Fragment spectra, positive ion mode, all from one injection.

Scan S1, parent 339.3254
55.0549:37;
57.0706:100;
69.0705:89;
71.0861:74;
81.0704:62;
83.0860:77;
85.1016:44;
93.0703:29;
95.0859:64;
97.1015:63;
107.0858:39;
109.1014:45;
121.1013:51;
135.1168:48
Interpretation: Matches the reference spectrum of FA 22:1: C22H42O2, ion [M+H]+. Elutes at 457 s.
Assigned peaks: 55.0549 = C4H7+; 57.0706 = C4H9+; 69.0705 = C5H9+; 71.0861 = C5H11+; 81.0704 = C6H9+; 83.0860 = C6H11+; 85.1016 = C6H13+; 93.0703 = C7H9+; 95.0859 = C7H11+; 97.1015 = C7H13+; 107.0858 = C8H11+; 109.1014 = C8H13+

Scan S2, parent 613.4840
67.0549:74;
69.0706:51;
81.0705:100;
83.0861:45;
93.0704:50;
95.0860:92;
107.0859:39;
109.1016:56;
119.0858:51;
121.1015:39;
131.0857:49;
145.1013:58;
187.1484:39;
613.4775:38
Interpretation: [M+H]+ of DG 36:6, C39H64O5; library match, given at the level the spectrum supports. Elutes at 474 s.
Assigned peaks: 67.0549 = C5H7+; 69.0706 = C5H9+; 81.0705 = C6H9+; 83.0861 = C6H11+; 93.0704 = C7H9+; 95.0860 = C7H11+; 107.0859 = C8H11+; 109.1016 = C8H13+; 119.0858 = C9H11+; 131.0857 = C10H11+; 187.1484 = C14H19+; 613.4775 = precursor

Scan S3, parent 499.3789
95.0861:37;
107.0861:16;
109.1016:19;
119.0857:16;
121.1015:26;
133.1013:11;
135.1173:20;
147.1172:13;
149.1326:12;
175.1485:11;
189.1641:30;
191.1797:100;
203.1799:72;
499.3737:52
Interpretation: C32H50O4, [M+H]+: Ursolic acid 3-acetate or an isomer (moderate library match). CC(=O)OC1CCC2(C)C(CCC3(C)C2CC=C2C4C(C)C(C)CCC4(C(=O)O)CCC23C)C1(C)C Could also be Oleanolic acid 3-acetate (CC(=O)OC1CCC2(C)C(CCC3(C)C2CC=C2C4CC(C)(C)CCC4(C(=O)O)CCC23C)C1(C)C). Elutes at 475 s.
Assigned peaks: 95.0861 = C7H11+; 107.0861 = C8H11+; 109.1016 = C8H13+; 119.0857 = C9H11+; 149.1326 = C11H17+; 175.1485 = C13H19+; 189.1641 = C14H21+; 191.1797 = C14H23+; 203.1799 = C15H23+; 499.3737 = precursor

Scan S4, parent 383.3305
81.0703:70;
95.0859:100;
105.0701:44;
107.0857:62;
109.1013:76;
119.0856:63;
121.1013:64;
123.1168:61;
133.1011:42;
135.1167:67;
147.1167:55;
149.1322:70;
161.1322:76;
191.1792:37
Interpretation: Neutral formula C27H44O2 ([M+H-H2O]+); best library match 24-oxocholesterol (LMST01010133), SMILES C(CC(C)C1CCC2C3CC=C4CC(O)CCC4(C)C3CCC12C)C(=O)C(C)C. Elutes at 478 s.
Assigned peaks: 81.0703 = C6H9+; 95.0859 = C7H11+; 105.0701 = C8H9+; 107.0857 = C8H11+; 109.1013 = C8H13+; 119.0856 = C9H11+; 149.1322 = C11H17+; 161.1322 = C12H17+

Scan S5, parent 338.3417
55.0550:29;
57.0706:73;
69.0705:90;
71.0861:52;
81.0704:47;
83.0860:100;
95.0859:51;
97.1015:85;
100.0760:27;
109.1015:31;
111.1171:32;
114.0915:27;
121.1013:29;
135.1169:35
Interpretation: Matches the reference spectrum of FA 22:1 amide: C22H43NO, ion [M+H]+. Elutes at 503 s.
Assigned peaks: 55.0550 = C4H7+; 57.0706 = C4H9+; 69.0705 = C5H9+; 71.0861 = C5H11+; 81.0704 = C6H9+; 83.0860 = C6H11+; 95.0859 = C7H11+; 97.1015 = C7H13+; 100.0760 = C5H10NO+; 109.1015 = C8H13+; 111.1171 = C8H15+; 114.0915 = C6H12NO+

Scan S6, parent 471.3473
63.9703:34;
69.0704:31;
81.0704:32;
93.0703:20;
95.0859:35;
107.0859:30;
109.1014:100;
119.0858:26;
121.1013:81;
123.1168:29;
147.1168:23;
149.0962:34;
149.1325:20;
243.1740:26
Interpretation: Tentative: enoxolone (C30H46O4, [M+H]+), CC1(C(=O)O)CCC2(C)CCC3(C)C(=CC(=O)C4C5(C)CCC(O)C(C)(C)C5CCC43C)C2C1, or a close isomer. The spectrum does not separate it from CC1(C(=O)O)CCC2(C)CCC3(C)C(=C2C1)CC(=O)C1C2(C)CCC(O)C(C)(C)C2CCC13C. Elutes at 587 s.
Assigned peaks: 69.0704 = C5H9+; 81.0704 = C6H9+; 93.0703 = C7H9+; 95.0859 = C7H11+; 107.0859 = C8H11+; 109.1014 = C8H13+; 119.0858 = C9H11+; 149.0962 = C10H13O+; 149.1325 = C11H17+

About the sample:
Organism: Euphorbiaceae
Acquired on: Q-Exactive Plus
Preparation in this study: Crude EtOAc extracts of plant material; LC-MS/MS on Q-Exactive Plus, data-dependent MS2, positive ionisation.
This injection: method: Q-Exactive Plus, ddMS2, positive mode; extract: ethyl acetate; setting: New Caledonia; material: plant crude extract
Dataset: New Caledonian Euphorbiaceae part2
MassIVE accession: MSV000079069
